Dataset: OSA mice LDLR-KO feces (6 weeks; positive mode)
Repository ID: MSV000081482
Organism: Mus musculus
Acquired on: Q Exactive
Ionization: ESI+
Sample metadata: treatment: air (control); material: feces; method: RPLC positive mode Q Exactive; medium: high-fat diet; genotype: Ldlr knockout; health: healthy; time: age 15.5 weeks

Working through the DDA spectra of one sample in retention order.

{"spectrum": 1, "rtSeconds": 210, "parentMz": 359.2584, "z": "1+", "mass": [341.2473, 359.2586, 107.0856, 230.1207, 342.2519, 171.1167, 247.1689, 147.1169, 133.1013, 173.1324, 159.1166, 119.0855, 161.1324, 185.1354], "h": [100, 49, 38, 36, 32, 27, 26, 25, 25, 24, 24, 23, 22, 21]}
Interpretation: The ion is C23H35O3+. Likely class: Steroids and steroid derivatives.
Fragment ions: 359.2586 C23H35O3+ precursor; 341.2473 C23H33O2+ (H2O lost); 247.1689 C16H23O2+; 173.1324 C13H17+; 171.1167 C13H15+; 161.1324 C12H17+; 159.1166 C12H15+; 147.1169 C11H15+; 133.1013 C10H13+; 119.0855 C9H11+; 107.0856 C8H11+

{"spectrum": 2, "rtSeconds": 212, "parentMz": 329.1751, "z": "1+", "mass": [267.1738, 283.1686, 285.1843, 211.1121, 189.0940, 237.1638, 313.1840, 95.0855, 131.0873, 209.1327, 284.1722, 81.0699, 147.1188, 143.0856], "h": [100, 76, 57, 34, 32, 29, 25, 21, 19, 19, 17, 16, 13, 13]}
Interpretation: The ion is C20H25O4+.
Fragment ions: 285.1843 C19H25O2+ (CO2 lost); 283.1686 C19H23O2+ (CH2O2 lost); 267.1738 C19H23O+ (CH2O3 lost); 237.1638 C18H21+ (C2H4O4 lost); 211.1121 C15H15O+; 209.1327 C16H17+; 143.0856 C11H11+; 95.0855 C7H11+; 81.0699 C6H9+

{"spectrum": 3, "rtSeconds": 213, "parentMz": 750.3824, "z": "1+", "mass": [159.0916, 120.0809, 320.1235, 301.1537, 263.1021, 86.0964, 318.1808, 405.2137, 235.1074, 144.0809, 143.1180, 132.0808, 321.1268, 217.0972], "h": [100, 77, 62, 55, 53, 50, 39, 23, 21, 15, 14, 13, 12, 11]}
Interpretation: Likely formula C38H51N7O9 ([M+H]+, ion C38H52N7O9+). Likely class: Polypeptides.
Fragment ions: 318.1808 C17H24N3O3+; 301.1537 C17H21N2O3+; 235.1074 C12H15N2O3+; 217.0972 C12H13N2O2+; 159.0916 C10H11N2+; 144.0809 C10H10N+; 143.1180 C7H15N2O+; 132.0808 C9H10N+; 120.0809 C8H10N+; 86.0964 C5H12N+
